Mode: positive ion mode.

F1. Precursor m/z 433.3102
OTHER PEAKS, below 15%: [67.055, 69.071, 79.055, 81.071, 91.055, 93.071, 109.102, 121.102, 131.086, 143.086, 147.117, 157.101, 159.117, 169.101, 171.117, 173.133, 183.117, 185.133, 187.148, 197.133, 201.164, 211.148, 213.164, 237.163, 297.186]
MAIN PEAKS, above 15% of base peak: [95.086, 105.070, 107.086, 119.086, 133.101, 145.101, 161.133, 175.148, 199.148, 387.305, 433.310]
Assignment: Composition C30H41O2+; not identified further. (p = 1.00). Collision energy 27.5.
Peak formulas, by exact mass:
- 433.310 precursor
- 387.305 C29H39+ (CH2O2 lost)
- 297.186 C20H25O2+
- 237.163 C18H21+
- 213.164 C16H21+
- 211.148 C16H19+
- 201.164 C15H21+
- 199.148 C15H19+
- 197.133 C15H17+
- 187.148 C14H19+
- 185.133 C14H17+
- 183.117 C14H15+
- 175.148 C13H19+
- 173.133 C13H17+
- 171.117 C13H15+
- 169.101 C13H13+
- 161.133 C12H17+
- 159.117 C12H15+
- 157.101 C12H13+
- 147.117 C11H15+
- 145.101 C11H13+
- 143.086 C11H11+
- 133.101 C10H13+
- 131.086 C10H11+
- 121.102 C9H13+
- 119.086 C9H11+
- 109.102 C8H13+
- 107.086 C8H11+
- 105.070 C8H9+
- 95.086 C7H11+
- 93.071 C7H9+
- 91.055 C7H7+
- 81.071 C6H9+
- 79.055 C6H7+
- 69.071 C5H9+
- 67.055 C5H7+

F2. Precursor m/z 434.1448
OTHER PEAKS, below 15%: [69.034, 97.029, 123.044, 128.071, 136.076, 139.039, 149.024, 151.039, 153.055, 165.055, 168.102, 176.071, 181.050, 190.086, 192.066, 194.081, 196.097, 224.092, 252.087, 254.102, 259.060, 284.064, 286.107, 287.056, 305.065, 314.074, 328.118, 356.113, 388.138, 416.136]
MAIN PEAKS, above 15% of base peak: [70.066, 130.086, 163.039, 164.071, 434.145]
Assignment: C21H24NO9+; most likely C21H23NO9 as [M+H]+. No structure assigned. (p = 0.89). Collision energy 27.5.
Candidates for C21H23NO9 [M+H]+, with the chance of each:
- COC(=O)C1CCCN1Cc1cc(=O)c(O)c(C(CC(=O)O)c2ccc(O)c(O)c2)o1 (in silico) (0.13)
- other (0.87)
Peak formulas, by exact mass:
- 434.145 precursor
- 356.113 C19H18NO6+ (C2H6O3 lost)
- 328.118 C18H18NO5+
- 305.065 C15H13O7+
- 287.056 C15H11O6+
- 259.060 C14H11O5+
- 252.087 C12H14NO5+
- 224.092 C11H14NO4+
- 194.081 C10H12NO3+
- 181.050 C9H9O4+
- 168.102 C9H14NO2+
- 165.055 C9H9O3+
- 164.071 C9H10NO2+
- 163.039 C9H7O3+
- 151.039 C8H7O3+
- 139.039 C7H7O3+
- 136.076 C8H10NO+
- 130.086 C6H12NO2+
- 128.071 C6H10NO2+
- 123.044 C7H7O2+
- 97.029 C5H5O2+
- 70.066 C4H8N+
- 69.034 C4H5O+

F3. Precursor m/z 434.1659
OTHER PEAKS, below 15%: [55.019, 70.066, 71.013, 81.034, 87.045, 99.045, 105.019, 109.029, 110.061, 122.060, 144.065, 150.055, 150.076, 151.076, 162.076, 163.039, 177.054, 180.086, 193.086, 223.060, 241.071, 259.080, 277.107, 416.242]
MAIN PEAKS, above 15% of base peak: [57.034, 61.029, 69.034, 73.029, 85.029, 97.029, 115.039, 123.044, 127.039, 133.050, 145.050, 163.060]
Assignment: C18H28NO11+; most likely C18H24O11 as [M+NH4]+. No structure assigned. Likely class: Organooxygen compounds. (p = 0.98). Collision energy 27.5.
Candidates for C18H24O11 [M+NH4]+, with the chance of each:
- O=C(OC1OC(COC2OCC(O)C(O)C2O)C(O)C(O)C1O)c1ccccc1 (0.49)
- Paeonicluside, O=Cc1ccccc1OC1OC(COC2OCC(O)C(O)C2O)C(O)C(O)C1O (0.07)
- other (0.44)
Peak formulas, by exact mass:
- 277.107 C15H17O5+
- 241.071 C11H13O6+
- 223.060 C11H11O5+
- 193.086 C11H13O3+
- 180.086 C6H14NO5+
- 177.054 C10H9O3+
- 163.060 C6H11O5+
- 163.039 C9H7O3+
- 162.076 C6H12NO4+
- 151.076 C9H11O2+
- 150.076 C5H12NO4+
- 150.055 C8H8NO2+
- 145.050 C6H9O4+
- 133.050 C5H9O4+
- 127.039 C6H7O3+
- 123.044 C7H7O2+
- 115.039 C5H7O3+
- 109.029 C6H5O2+
- 105.019 C3H5O4+
- 99.045 C5H7O2+
- 97.029 C5H5O2+
- 87.045 C4H7O2+
- 85.029 C4H5O2+
- 81.034 C5H5O+
- 73.029 C3H5O2+
- 71.013 C3H3O2+
- 69.034 C4H5O+
- 61.029 C2H5O2+
- 57.034 C3H5O+
- 55.019 C3H3O+

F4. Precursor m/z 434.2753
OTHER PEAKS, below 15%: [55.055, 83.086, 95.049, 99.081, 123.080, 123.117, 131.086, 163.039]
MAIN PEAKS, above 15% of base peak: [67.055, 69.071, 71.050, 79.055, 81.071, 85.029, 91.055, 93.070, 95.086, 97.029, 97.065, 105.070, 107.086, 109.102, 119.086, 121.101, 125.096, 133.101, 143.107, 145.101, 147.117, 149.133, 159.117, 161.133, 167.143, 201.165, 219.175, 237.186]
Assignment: C21H40NO8+; most likely C21H36O8 as [M+NH4]+. No structure assigned. (p = 0.98). Collision energy 27.5.
Peak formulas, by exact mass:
- 237.186 C15H25O2+
- 219.175 C15H23O+
- 201.165 C15H21+
- 167.143 C11H19O+
- 163.039 C9H7O3+
- 161.133 C12H17+
- 159.117 C12H15+
- 149.133 C11H17+
- 147.117 C11H15+
- 145.101 C11H13+
- 143.107 C8H15O2+
- 133.101 C10H13+
- 131.086 C10H11+
- 125.096 C8H13O+
- 123.117 C9H15+
- 123.080 C8H11O+
- 121.101 C9H13+
- 119.086 C9H11+
- 109.102 C8H13+
- 107.086 C8H11+
- 105.070 C8H9+
- 99.081 C6H11O+
- 97.065 C6H9O+
- 97.029 C5H5O2+
- 95.086 C7H11+
- 95.049 C6H7O+
- 93.070 C7H9+
- 91.055 C7H7+
- 85.029 C4H5O2+
- 83.086 C6H11+
- 81.071 C6H9+
- 79.055 C6H7+
- 71.050 C4H7O+
- 69.071 C5H9+
- 67.055 C5H7+
- 55.055 C4H7+

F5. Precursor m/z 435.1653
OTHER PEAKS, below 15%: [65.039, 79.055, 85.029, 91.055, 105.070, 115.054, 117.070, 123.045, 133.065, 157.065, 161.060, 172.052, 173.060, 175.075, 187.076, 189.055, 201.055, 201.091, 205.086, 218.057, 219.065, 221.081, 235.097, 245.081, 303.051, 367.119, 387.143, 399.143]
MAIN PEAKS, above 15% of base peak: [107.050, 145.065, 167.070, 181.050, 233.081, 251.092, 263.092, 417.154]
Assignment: C22H27O9+; most likely C22H26O9 as [M+H]+. No structure assigned. Likely class: Furanoid lignans. (p = 0.97). Collision energy 27.5.
Candidates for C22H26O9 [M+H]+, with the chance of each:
- Ciwujiatone, COc1cc(C(=O)C2COC(c3cc(OC)c(O)c(OC)c3)C2CO)cc(OC)c1O (0.45)
- COc1cc(C2OCC3C2COC3(O)c2cc(OC)c(O)c(OC)c2)cc(OC)c1O (in silico) (0.03)
- other (0.52)
Peak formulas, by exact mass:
- 417.154 C22H25O8+ (H2O lost)
- 367.119 C21H19O6+ (CH8O3 lost)
- 303.051 C15H11O7+
- 263.092 C14H15O5+
- 251.092 C13H15O5+
- 245.081 C14H13O4+
- 235.097 C13H15O4+
- 233.081 C13H13O4+
- 221.081 C12H13O4+
- 218.057 C12H10O4+•
- 205.086 C12H13O3+
- 201.091 C13H13O2+
- 201.055 C12H9O3+
- 189.055 C11H9O3+
- 187.076 C12H11O2+
- 181.050 C9H9O4+
- 175.075 C11H11O2+
- 173.060 C11H9O2+
- 167.070 C9H11O3+
- 161.060 C10H9O2+
- 157.065 C11H9O+
- 145.065 C10H9O+
- 133.065 C9H9O+
- 123.045 C7H7O2+
- 117.070 C9H9+
- 115.054 C9H7+
- 107.050 C7H7O+
- 105.070 C8H9+
- 91.055 C7H7+
- 85.029 C4H5O2+
- 79.055 C6H7+
- 65.039 C5H5+

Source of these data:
Study organism: Coffea arabica
MS platform: Q Exactive
Study: Reference metabolome of Coffea arabica, several tissues, redundant spectra removed
